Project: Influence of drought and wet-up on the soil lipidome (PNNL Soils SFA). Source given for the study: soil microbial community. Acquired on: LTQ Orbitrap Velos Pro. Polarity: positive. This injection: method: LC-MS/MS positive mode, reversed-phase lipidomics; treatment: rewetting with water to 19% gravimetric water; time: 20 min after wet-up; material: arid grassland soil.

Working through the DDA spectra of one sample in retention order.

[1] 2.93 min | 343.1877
peak 123.041 I=40 / peak 183.062 I=28 / peak 217.122 I=124 [C14H17O2+] / peak 241.122 I=44 [C16H17O2+] / peak 255.120 I=152 / peak 259.132 I=263 [C16H19O3+ loss of C5H8O] / peak 260.957 I=36 / peak 273.111 I=37 [C16H17O4+ loss of C5H10] / peak 275.128 I=30 [C16H19O4+ loss of C5H8] / peak 283.133 I=34 [C18H19O3+ loss of C3H8O] / peak 287.128 I=63 [C17H19O4+ loss of C4H8] / peak 297.184 I=29 [C20H25O2+ loss of CH2O2] / peak 301.143 I=61 [C18H21O4+ loss of C3H6] / peak 301.179 I=93 [C19H25O3+ loss of C2H2O] / peak 307.169 I=28 [C21H23O2+ loss of 2 H2O] / peak 315.194 I=37 [C20H27O3+ loss of CO] / peak 325.179 I=310 [C21H25O3+ loss of H2O] / peak 343.191 I=999 [C21H27O4+ (precursor)]
ID: The ion is C21H27O4+.
Candidates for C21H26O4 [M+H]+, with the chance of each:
- CCC(C)C(=O)c1c(O)c2c(c3c1OC(C)(C)C=C3)OC(C)(C)C=C2 (0.15)
- not listed (0.85)

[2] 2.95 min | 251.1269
peak 153.054 I=61 [C8H9O3+ loss of C6H10O] / peak 177.054 I=216 [C10H9O3+ loss of C4H10O] / peak 195.065 I=999 [C10H11O4+ loss of C4H8] / peak 209.080 I=23 / peak 233.117 I=47 [C14H17O3+ loss of H2O] / peak 251.127 I=519 [C14H19O4+ (precursor)]
ID: The ion is C14H19O4+.

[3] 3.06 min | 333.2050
peak 123.116 I=92 [C9H15+] / peak 189.127 I=125 [C13H17O+] / peak 191.070 I=73 [C11H11O3+] / peak 193.085 I=88 [C11H13O3+] / peak 209.080 I=999 [C11H13O4+] / peak 223.096 I=110 [C12H15O4+] / peak 231.137 I=123 [C15H19O2+] / peak 247.132 I=115 [C15H19O3+ loss of C5H10O] / peak 249.111 I=126 [C14H17O4+ loss of C6H12] / peak 249.148 I=116 [C15H21O3+ loss of C5H8O] / peak 256.964 I=82 / peak 259.132 I=250 [C16H19O3+ loss of C4H10O] / peak 263.127 I=166 [C15H19O4+ loss of C5H10] / peak 265.143 I=385 [C15H21O4+ loss of C5H8] / peak 277.143 I=461 [C16H21O4+ loss of C4H8] / peak 297.184 I=90 [C20H25O2+ loss of 2 H2O] / peak 315.195 I=454 [C20H27O3+ loss of H2O] / peak 333.205 I=869 [C20H29O4+ (precursor)]
ID: The ion is C20H29O4+.

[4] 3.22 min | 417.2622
peak 149.132 I=24 / peak 273.148 I=40 / peak 301.143 I=22 / peak 311.200 I=27 / peak 313.179 I=23 / peak 325.179 I=52 / peak 329.210 I=50 [C21H29O3+ loss of C4H8O2] / peak 339.194 I=54 [C22H27O3+ loss of C3H10O2] / peak 343.190 I=149 [C21H27O4+ loss of C4H10O] / peak 353.246 I=26 / peak 363.231 I=60 [C25H31O2+ loss of 3 H2O] / peak 371.257 I=33 / peak 381.241 I=999 [C25H33O3+ loss of 2 H2O] / peak 399.252 I=516 [C25H35O4+ loss of H2O] / peak 417.263 I=410 [C25H37O5+ (precursor)]
ID: The ion is C25H37O5+.

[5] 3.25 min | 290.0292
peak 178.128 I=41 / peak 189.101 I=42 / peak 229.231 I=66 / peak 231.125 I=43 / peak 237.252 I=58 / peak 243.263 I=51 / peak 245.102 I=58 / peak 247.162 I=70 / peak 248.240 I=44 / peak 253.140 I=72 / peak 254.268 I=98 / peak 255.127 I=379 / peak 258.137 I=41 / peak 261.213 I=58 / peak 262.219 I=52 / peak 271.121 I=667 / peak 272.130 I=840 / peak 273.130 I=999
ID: No annotation.

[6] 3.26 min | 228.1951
peak 95.085 I=456 [C7H11+] / peak 97.101 I=186 [C7H13+] / peak 109.101 I=467 [C8H13+] / peak 111.080 I=66 [C7H11O+] / peak 119.085 I=121 [C9H11+] / peak 123.116 I=68 [C9H15+] / peak 133.101 I=171 [C10H13+ loss of C3H13NO2] / peak 135.116 I=66 [C10H15+ loss of C3H11NO2] / peak 137.096 I=106 / peak 147.117 I=115 [C11H15+ loss of C2H11NO2] / peak 149.132 I=75 [C11H17+ loss of C2H9NO2] / peak 151.111 I=58 [C10H15O+ loss of C3H11NO] / peak 151.148 I=149 [C11H19+ loss of C2H7NO2] / peak 175.148 I=999 [C13H19+ loss of 2 H2O + NH3] / peak 193.158 I=598 [C13H21O+ loss of H2O + NH3] / peak 210.185 I=529 [C13H24NO+ loss of H2O] / peak 211.169 I=283 [C13H23O2+ loss of NH3] / peak 228.195 I=568 [C13H26NO2+ (precursor)]
ID: The ion is C13H26NO2+. Class: Fatty Acyls.

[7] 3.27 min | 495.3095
peak 133.101 I=110 [C10H13+] / peak 135.116 I=201 [C10H15+] / peak 341.246 I=99 [C23H33O2+] / peak 343.190 I=102 [C21H27O4+] / peak 351.228 I=90 / peak 365.244 I=87 / peak 367.225 I=90 [C24H31O3+] / peak 369.241 I=111 [C24H33O3+] / peak 375.231 I=87 [C26H31O2+] / peak 391.226 I=181 [C26H31O3+] / peak 393.241 I=386 [C26H33O3+] / peak 407.256 I=118 [C27H35O3+ loss of C4H8O2] / peak 409.236 I=98 [C26H33O4+ loss of C5H10O] / peak 411.252 I=247 [C26H35O4+ loss of C5H8O] / peak 449.303 I=100 [C30H41O3+ loss of CH2O2] / peak 459.288 I=259 [C31H39O3+ loss of 2 H2O] / peak 477.299 I=999 [C31H41O4+ loss of H2O] / peak 495.312 I=953 [C31H43O5+ (precursor)]
ID: Ion formula probably C31H43O5+. Another ion of the same compound would help confirm this.

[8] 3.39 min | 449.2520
peak 149.132 I=66 [C11H17+] / peak 299.200 I=105 [C20H27O2+] / peak 301.179 I=106 [C19H25O3+] / peak 319.189 I=68 [C19H27O4+] / peak 325.179 I=68 / peak 329.174 I=47 [C20H25O4+] / peak 343.189 I=209 [C21H27O4+] / peak 345.169 I=60 [C20H25O5+] / peak 351.230 I=49 [C24H31O2+ loss of CH6O5] / peak 361.200 I=96 [C21H29O5+ loss of C4H8O2] / peak 369.241 I=148 [C24H33O3+ loss of CH4O4] / peak 385.236 I=193 [C24H33O4+ loss of CH2O2 + H2O] / peak 387.251 I=146 [C24H35O4+ loss of CH2O3] / peak 395.220 I=100 [C25H31O4+ loss of 3 H2O] / peak 403.247 I=59 [C24H35O5+ loss of CH2O2] / peak 413.231 I=381 [C25H33O5+ loss of 2 H2O] / peak 431.241 I=999 [C25H35O6+ loss of H2O] / peak 449.252 I=574 [C25H37O7+ (precursor)]
ID: C25H37O7+; most likely C25H36O7 as [M+H]+. No structure assigned.

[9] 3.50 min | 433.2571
peak 259.205 I=33 / peak 275.199 I=61 [C18H27O2+] / peak 285.184 I=57 [C19H25O2+] / peak 303.158 I=31 / peak 303.195 I=43 [C19H27O3+] / peak 327.195 I=248 [C21H27O3+] / peak 329.174 I=36 / peak 345.205 I=145 [C21H29O4+ loss of C4H8O2] / peak 347.184 I=57 [C20H27O5+ loss of C5H10O] / peak 355.192 I=76 / peak 365.194 I=51 [C20H29O6+ loss of C5H8] / peak 369.241 I=70 [C24H33O3+ loss of CH2O2 + H2O] / peak 373.200 I=136 [C22H29O5+ loss of C3H8O] / peak 379.226 I=96 [C25H31O3+ loss of 3 H2O] / peak 387.252 I=97 [C24H35O4+ loss of CH2O2] / peak 397.236 I=477 [C25H33O4+ loss of 2 H2O] / peak 415.247 I=949 [C25H35O5+ loss of H2O] / peak 433.257 I=999 [C25H37O6+ (precursor)]
ID: The ion is C25H37O6+.

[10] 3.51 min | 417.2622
peak 175.133 I=69 [C9H19O3+] / peak 256.964 I=83 / peak 258.969 I=56 / peak 273.148 I=53 [C17H21O3+] / peak 275.127 I=48 [C16H19O4+] / peak 311.200 I=42 [C21H27O2+] / peak 313.179 I=70 [C20H25O3+] / peak 325.179 I=63 / peak 329.210 I=80 [C21H29O3+ loss of C4H8O2] / peak 331.189 I=66 [C20H27O4+ loss of C5H10O] / peak 339.194 I=67 [C22H27O3+ loss of C3H10O2] / peak 343.190 I=198 [C21H27O4+ loss of C4H10O] / peak 353.245 I=41 [C24H33O2+ loss of CH2O2 + H2O] / peak 363.231 I=79 [C25H31O2+ loss of 3 H2O] / peak 371.256 I=52 [C24H35O3+ loss of CH2O2] / peak 381.241 I=999 [C25H33O3+ loss of 2 H2O] / peak 399.252 I=726 [C25H35O4+ loss of H2O] / peak 417.264 I=445 [C25H37O5+ (precursor)]
ID: The ion is C25H37O5+.

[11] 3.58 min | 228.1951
peak 95.085 I=460 [C7H11+] / peak 97.101 I=181 [C7H13+] / peak 109.101 I=463 [C8H13+] / peak 111.080 I=79 [C7H11O+] / peak 119.085 I=130 [C9H11+] / peak 123.116 I=72 [C9H15+] / peak 133.101 I=172 [C10H13+ loss of C3H13NO2] / peak 135.116 I=66 [C10H15+ loss of C3H11NO2] / peak 137.096 I=109 / peak 147.116 I=124 [C11H15+ loss of C2H11NO2] / peak 149.132 I=82 [C11H17+ loss of C2H9NO2] / peak 151.148 I=148 [C11H19+ loss of C2H7NO2] / peak 175.148 I=999 [C13H19+ loss of 2 H2O + NH3] / peak 193.158 I=615 [C13H21O+ loss of H2O + NH3] / peak 200.200 I=99 [C12H26NO+ loss of CO] / peak 210.185 I=579 [C13H24NO+ loss of H2O] / peak 211.169 I=267 [C13H23O2+ loss of NH3] / peak 228.195 I=640 [C13H26NO2+ (precursor)]
ID: The ion is C13H26NO2+. Class: Fatty Acyls.

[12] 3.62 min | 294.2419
peak 121.101 I=76 [C9H13+] / peak 125.096 I=88 [C8H13O+] / peak 133.101 I=61 [C10H13+] / peak 135.116 I=87 [C10H15+] / peak 137.096 I=43 [C9H13O+] / peak 139.111 I=64 [C9H15O+] / peak 147.117 I=56 [C11H15+] / peak 151.111 I=85 [C10H15O+] / peak 161.132 I=70 [C12H17+] / peak 165.127 I=82 [C11H17O+] / peak 170.117 I=54 [C9H16NO2+] / peak 179.143 I=91 [C12H19O+] / peak 231.211 I=49 [C17H27+ loss of CH5NO2] / peak 241.195 I=64 [C18H25+ loss of 2 H2O + NH3] / peak 249.221 I=69 [C17H29O+ loss of CH3NO] / peak 259.205 I=148 [C18H27O+ loss of H2O + NH3] / peak 277.216 I=999 [C18H29O2+ loss of NH3] / peak 280.048 I=42
ID: The ion is C18H32NO2+.

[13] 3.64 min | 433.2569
peak 259.205 I=58 [C18H27O+] / peak 277.143 I=58 [C16H21O4+] / peak 285.184 I=68 [C19H25O2+] / peak 289.142 I=73 [C17H21O4+] / peak 293.137 I=56 [C16H21O5+] / peak 303.195 I=90 [C19H27O3+] / peak 327.195 I=167 [C21H27O3+] / peak 345.205 I=162 [C21H29O4+ loss of C4H8O2] / peak 347.185 I=160 [C20H27O5+ loss of C5H10O] / peak 355.192 I=55 / peak 365.195 I=163 [C20H29O6+ loss of C5H8] / peak 369.241 I=56 [C24H33O3+ loss of CH2O2 + H2O] / peak 373.200 I=107 [C22H29O5+ loss of C3H8O] / peak 379.225 I=65 [C25H31O3+ loss of 3 H2O] / peak 387.252 I=62 [C24H35O4+ loss of CH2O2] / peak 397.234 I=333 [C25H33O4+ loss of 2 H2O] / peak 415.246 I=605 [C25H35O5+ loss of H2O] / peak 433.257 I=999 [C25H37O6+ (precursor)]
ID: The ion is C25H37O6+.

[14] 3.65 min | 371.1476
peak 147.044 I=50 [C9H7O2+] / peak 150.077 I=37 / peak 179.033 I=109 [C9H7O4+] / peak 233.080 I=273 [C13H13O4+] / peak 251.091 I=374 [C13H15O5+] / peak 299.091 I=309 [C17H15O5+ loss of C4H8O] / peak 353.138 I=225 [C21H21O5+ loss of H2O] / peak 353.201 I=8 / peak 353.230 I=11 / peak 371.148 I=999 [C21H23O6+ (precursor)]
ID: The ion is C21H23O6+.

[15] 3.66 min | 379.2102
peak 235.096 I=28 / peak 277.143 I=34 / peak 287.127 I=46 / peak 289.143 I=97 [C17H21O4+ loss of C4H10O2] / peak 291.159 I=35 / peak 293.138 I=27 / peak 305.138 I=64 [C17H21O5+ loss of C4H10O] / peak 307.153 I=999 [C17H23O5+ loss of C4H8O] / peak 323.148 I=123 [C17H23O6+ loss of C4H8] / peak 343.190 I=69 [C21H27O4+ loss of 2 H2O] / peak 361.200 I=193 [C21H29O5+ loss of H2O] / peak 379.210 I=245 [C21H31O6+ (precursor)]
ID: The ion is C21H31O6+.

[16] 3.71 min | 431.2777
peak 149.132 I=26 / peak 273.147 I=42 / peak 311.199 I=39 / peak 315.158 I=31 / peak 325.179 I=20 / peak 327.195 I=28 / peak 329.210 I=67 / peak 339.194 I=53 / peak 345.205 I=30 / peak 353.210 I=60 / peak 357.205 I=179 / peak 367.262 I=29 [C25H35O2+ loss of CH2O2 + H2O] / peak 377.246 I=38 [C26H33O2+ loss of 3 H2O] / peak 385.273 I=31 / peak 395.257 I=999 [C26H35O3+ loss of 2 H2O] / peak 413.267 I=529 [C26H37O4+ loss of H2O] / peak 431.278 I=347 [C26H39O5+ (precursor)]
ID: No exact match. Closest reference: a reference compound, CC1CC2OC3(OC2C(C)(C)O)C1C1(C)CCC24CC25CCC(O)C(C)(C)C5CC=C4C1(C)C3O ([M+H]+ 487.3418), shifted by -56.0626 (-C4H8). 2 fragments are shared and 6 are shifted. Likely C26H38O5, observed as [M+H]+. Treat the relationship as a lead only.

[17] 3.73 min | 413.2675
peak 135.117 I=35 / peak 149.132 I=47 [C11H17+] / peak 187.148 I=39 / peak 255.138 I=34 / peak 259.205 I=57 [C18H27O+] / peak 273.148 I=79 [C17H21O3+] / peak 311.200 I=82 [C21H27O2+] / peak 315.159 I=60 [C19H23O4+ loss of C7H14] / peak 327.195 I=56 [C21H27O3+ loss of C5H10O] / peak 329.210 I=199 [C21H29O3+ loss of C5H8O] / peak 339.194 I=156 [C22H27O3+ loss of C4H10O] / peak 353.210 I=119 [C23H29O3+ loss of C3H8O] / peak 357.205 I=320 [C22H29O4+ loss of C4H8] / peak 367.261 I=45 [C25H35O2+ loss of CH2O2] / peak 377.246 I=88 [C26H33O2+ loss of 2 H2O] / peak 385.273 I=51 [C25H37O3+ loss of CO] / peak 395.257 I=999 [C26H35O3+ loss of H2O] / peak 413.267 I=912 [C26H37O4+ (precursor)]
ID: The ion is C26H37O4+.

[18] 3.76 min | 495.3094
peak 109.101 I=88 [C8H13+] / peak 133.101 I=142 [C10H13+] / peak 135.116 I=209 [C10H15+] / peak 170.117 I=81 / peak 323.236 I=77 [C23H31O+] / peak 325.180 I=90 [C21H25O3+] / peak 341.175 I=100 [C21H25O4+] / peak 343.190 I=126 [C21H27O4+] / peak 375.231 I=76 [C26H31O2+] / peak 393.241 I=279 [C26H33O3+] / peak 409.236 I=95 [C26H33O4+ loss of C5H10O] / peak 411.252 I=225 [C26H35O4+ loss of C5H8O] / peak 421.237 I=81 [C27H33O4+ loss of C4H10O] / peak 439.205 I=107 / peak 449.305 I=82 [C30H41O3+ loss of CH2O2] / peak 459.289 I=240 [C31H39O3+ loss of 2 H2O] / peak 477.300 I=658 [C31H41O4+ loss of H2O] / peak 495.312 I=999 [C31H43O5+ (precursor)]
ID: Ion formula probably C31H43O5+. Another ion of the same compound would help confirm this.

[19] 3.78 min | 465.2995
peak 133.101 I=126 [C10H13+] / peak 135.117 I=248 [C10H15+] / peak 149.132 I=121 [C11H17+] / peak 273.148 I=77 [C17H21O3+] / peak 325.179 I=73 [C21H25O3+] / peak 325.252 I=140 [C23H33O+] / peak 335.236 I=86 [C24H31O+] / peak 343.190 I=271 [C21H27O4+] / peak 377.245 I=108 [C26H33O2+ loss of C4H8O2] / peak 391.227 I=97 [C26H31O3+ loss of C4H10O] / peak 395.257 I=243 [C26H35O3+ loss of C4H6O] / peak 405.242 I=153 [C27H33O3+ loss of C3H8O] / peak 409.237 I=87 [C26H33O4+ loss of C4H8] / peak 419.294 I=91 [C29H39O2+ loss of CH2O2] / peak 429.279 I=127 [C30H37O2+ loss of 2 H2O] / peak 437.304 I=97 [C29H41O3+ loss of CO] / peak 447.289 I=711 [C30H39O3+ loss of H2O] / peak 465.300 I=999 [C30H41O4+ (precursor)]
ID: The ion is C30H41O4+.

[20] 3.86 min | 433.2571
peak 187.148 I=52 [C14H19+] / peak 259.132 I=49 [C16H19O3+] / peak 259.205 I=79 [C18H27O+] / peak 275.127 I=54 [C16H19O4+] / peak 277.143 I=62 [C16H21O4+] / peak 285.184 I=65 [C19H25O2+] / peak 289.143 I=105 [C17H21O4+] / peak 293.138 I=100 [C16H21O5+] / peak 303.195 I=95 [C19H27O3+] / peak 327.195 I=104 [C21H27O3+] / peak 329.174 I=62 [C20H25O4+] / peak 345.205 I=119 [C21H29O4+ loss of C4H8O2] / peak 347.185 I=211 [C20H27O5+ loss of C5H10O] / peak 363.215 I=67 [C21H31O5+ loss of C4H6O] / peak 365.195 I=166 [C20H29O6+ loss of C5H8] / peak 397.233 I=198 / peak 415.245 I=450 [C25H35O5+ loss of H2O] / peak 433.257 I=999 [C25H37O6+ (precursor)]
ID: C25H37O6+; most likely C25H36O6 as [M+H]+. No structure assigned.
Candidates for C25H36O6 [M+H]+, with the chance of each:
- Colupdox a, CC(C)=CCC12CC(C(C)(C)O)OC1=C(CC1OC1(C)C)C(O)=C(C(=O)C(C)C)C2=O (0.36)
- CC(C)=CCC12CC3C(CC(C(C)(C)OO)C3(C)C)(C(=O)C(C(=O)C(C)C)=C1O)C2=O (0.04)
- not listed (0.60)

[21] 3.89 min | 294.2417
peak 107.085 I=32 / peak 113.096 I=62 [C7H13O+] / peak 133.101 I=36 / peak 135.116 I=36 / peak 147.117 I=62 [C11H15+] / peak 151.111 I=47 [C10H15O+] / peak 153.127 I=34 / peak 161.132 I=34 / peak 165.127 I=157 [C11H17O+] / peak 170.117 I=45 [C9H16NO2+] / peak 179.143 I=96 [C12H19O+] / peak 182.153 I=47 [C11H20NO+] / peak 241.195 I=44 [C18H25+ loss of 2 H2O + NH3] / peak 249.221 I=57 [C17H29O+ loss of CH3NO] / peak 259.205 I=109 [C18H27O+ loss of H2O + NH3] / peak 276.232 I=34 / peak 277.215 I=999 [C18H29O2+ loss of NH3] / peak 294.242 I=351 [C18H32NO2+ (precursor)]
ID: The ion is C18H32NO2+.

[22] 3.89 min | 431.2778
peak 149.132 I=38 / peak 239.091 I=38 / peak 273.148 I=59 [C17H21O3+] / peak 289.143 I=42 [C17H21O4+] / peak 311.200 I=64 [C21H27O2+] / peak 325.179 I=38 / peak 327.195 I=80 [C21H27O3+] / peak 329.210 I=92 [C21H29O3+] / peak 339.195 I=76 / peak 343.189 I=55 [C21H27O4+ loss of C5H12O] / peak 345.205 I=96 [C21H29O4+ loss of C5H10O] / peak 353.210 I=70 [C23H29O3+ loss of C3H10O2] / peak 357.205 I=211 [C22H29O4+ loss of C4H10O] / peak 377.246 I=48 [C26H33O2+ loss of 3 H2O] / peak 385.273 I=45 [C25H37O3+ loss of CH2O2] / peak 395.257 I=999 [C26H35O3+ loss of 2 H2O] / peak 413.267 I=584 [C26H37O4+ loss of H2O] / peak 431.278 I=289 [C26H39O5+ (precursor)]
ID: The ion is C26H39O5+.

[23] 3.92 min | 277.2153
peak 95.049 I=62 [C6H7O+] / peak 95.085 I=27 [C7H11+] / peak 107.085 I=35 [C8H11+] / peak 109.101 I=54 [C8H13+] / peak 121.101 I=49 [C9H13+] / peak 135.116 I=55 [C10H15+] / peak 147.117 I=44 [C11H15+] / peak 149.023 I=102 / peak 149.132 I=50 [C11H17+] / peak 161.132 I=31 [C12H17+] / peak 165.127 I=198 [C11H17O+] / peak 179.143 I=56 [C12H19O+ loss of C6H10O] / peak 207.137 I=65 [C13H19O2+ loss of C5H10] / peak 221.081 I=30 / peak 249.221 I=28 [C17H29O+ loss of CO] / peak 259.205 I=85 [C18H27O+ loss of H2O] / peak 260.208 I=47 / peak 277.215 I=999 [C18H29O2+ (precursor)]
ID: The ion is C18H29O2+.

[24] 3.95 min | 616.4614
peak 97.065 I=20 / peak 99.080 I=33 / peak 101.096 I=26 / peak 115.075 I=183 [C6H11O2+] / peak 117.091 I=999 [C6H13O2+] / peak 157.122 I=43 [C9H17O2+] / peak 175.132 I=411 [C9H19O3+] / peak 233.174 I=117 [C12H25O4+]
ID: [M+NH4]+ of C30H62O11: PPG (10), CC(O)COC(C)COC(C)COC(C)COC(C)COC(C)COC(C)COC(C)COC(C)COC(C)CO, or an isomer much like it. Class: Organooxygen compounds.
Candidates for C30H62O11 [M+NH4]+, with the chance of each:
- PPG (10), CC(O)COC(C)COC(C)COC(C)COC(C)COC(C)COC(C)COC(C)COC(C)COC(C)CO (0.48)
- CC(O)COC(C)COC(C)COC(C)COC(C)COCC(C)OCC(C)OCC(C)OCC(C)OCC(C)O (0.10)
- not listed (0.42)

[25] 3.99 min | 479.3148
peak 133.101 I=160 [C10H13+] / peak 135.117 I=274 [C10H15+] / peak 149.132 I=133 [C11H17+] / peak 273.148 I=88 [C17H21O3+] / peak 325.252 I=119 [C23H33O+] / peak 335.235 I=86 [C24H31O+] / peak 339.195 I=115 [C22H27O3+] / peak 357.205 I=266 [C22H29O4+] / peak 377.245 I=146 [C26H33O2+] / peak 395.257 I=284 [C26H35O3+ loss of C5H8O] / peak 405.242 I=107 [C27H33O3+ loss of C4H10O] / peak 419.257 I=178 [C28H35O3+ loss of C3H8O] / peak 423.252 I=99 [C27H35O4+ loss of C4H8] / peak 433.309 I=80 [C30H41O2+ loss of CH2O2] / peak 443.293 I=133 [C31H39O2+ loss of 2 H2O] / peak 451.320 I=98 [C30H43O3+ loss of CO] / peak 461.304 I=773 [C31H41O3+ loss of H2O] / peak 479.314 I=999 [C31H43O4+ (precursor)]
ID: Ion formula probably C31H43O4+. Another ion of the same compound would help confirm this.

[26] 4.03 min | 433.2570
peak 187.096 I=639 [C9H15O4+] / peak 188.099 I=288 / peak 271.132 I=61 [C17H19O3+] / peak 275.127 I=91 [C16H19O4+] / peak 289.143 I=213 [C17H21O4+] / peak 293.137 I=151 [C16H21O5+] / peak 307.153 I=71 [C17H23O5+] / peak 327.195 I=95 [C21H27O3+] / peak 329.174 I=97 [C20H25O4+] / peak 345.205 I=173 [C21H29O4+ loss of C4H8O2] / peak 347.184 I=543 [C20H27O5+ loss of C5H10O] / peak 363.216 I=75 [C21H31O5+ loss of C4H6O] / peak 365.195 I=541 [C20H29O6+ loss of C5H8] / peak 371.257 I=58 [C24H35O3+ loss of CH2O3] / peak 397.236 I=239 [C25H33O4+ loss of 2 H2O] / peak 399.289 I=54 / peak 415.246 I=603 [C25H35O5+ loss of H2O] / peak 433.258 I=999 [C25H37O6+ (precursor)]
ID: The ion is C25H37O6+.

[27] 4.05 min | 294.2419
peak 109.101 I=48 [C8H13+] / peak 127.111 I=78 [C8H15O+] / peak 133.101 I=77 [C10H13+] / peak 135.117 I=53 [C10H15+] / peak 147.117 I=52 [C11H15+] / peak 151.111 I=94 [C10H15O+] / peak 153.127 I=74 [C10H17O+] / peak 161.132 I=55 [C12H17+] / peak 165.127 I=102 [C11H17O+] / peak 168.138 I=95 [C10H18NO+] / peak 179.143 I=273 [C12H19O+] / peak 231.210 I=73 [C17H27+ loss of CH5NO2] / peak 241.195 I=65 [C18H25+ loss of 2 H2O + NH3] / peak 249.221 I=82 [C17H29O+ loss of CH3NO] / peak 259.205 I=158 [C18H27O+ loss of H2O + NH3] / peak 276.232 I=42 [C18H30NO+ loss of H2O] / peak 277.216 I=999 [C18H29O2+ loss of NH3] / peak 294.242 I=416 [C18H32NO2+ (precursor)]
ID: The ion is C18H32NO2+.

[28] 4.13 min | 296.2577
peak 95.085 I=170 [C7H11+] / peak 107.085 I=70 [C8H11+] / peak 109.101 I=200 [C8H13+] / peak 119.085 I=107 [C9H11+] / peak 121.101 I=159 [C9H13+] / peak 123.117 I=118 [C9H15+] / peak 127.111 I=329 [C8H15O+] / peak 135.116 I=299 [C10H15+] / peak 141.127 I=106 [C9H17O+] / peak 149.132 I=87 [C11H17+] / peak 153.127 I=185 [C10H17O+] / peak 169.122 I=90 [C10H17O2+] / peak 233.226 I=220 [C17H29+ loss of CH5NO2] / peak 243.210 I=161 [C18H27+ loss of 2 H2O + NH3] / peak 251.237 I=81 [C17H31O+ loss of CH3NO] / peak 261.221 I=372 [C18H29O+ loss of H2O + NH3] / peak 279.231 I=999 [C18H31O2+ loss of NH3] / peak 296.257 I=343 [C18H34NO2+ (precursor)]
ID: The ion is C18H34NO2+.

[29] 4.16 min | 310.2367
peak 109.101 I=33 / peak 127.111 I=31 / peak 133.101 I=35 / peak 149.096 I=31 / peak 151.111 I=32 / peak 163.111 I=36 / peak 167.106 I=24 / peak 168.138 I=25 / peak 181.122 I=25 / peak 195.137 I=66 [C12H19O2+] / peak 229.195 I=23 / peak 247.205 I=159 [C17H27O+ loss of CH5NO2] / peak 257.189 I=29 / peak 265.216 I=65 [C17H29O2+ loss of CH3NO] / peak 275.200 I=266 [C18H27O2+ loss of H2O + NH3] / peak 292.226 I=97 [C18H30NO2+ loss of H2O] / peak 293.210 I=999 [C18H29O3+ loss of NH3] / peak 310.236 I=181 [C18H32NO3+ (precursor)]
ID: The ion is C18H32NO3+.
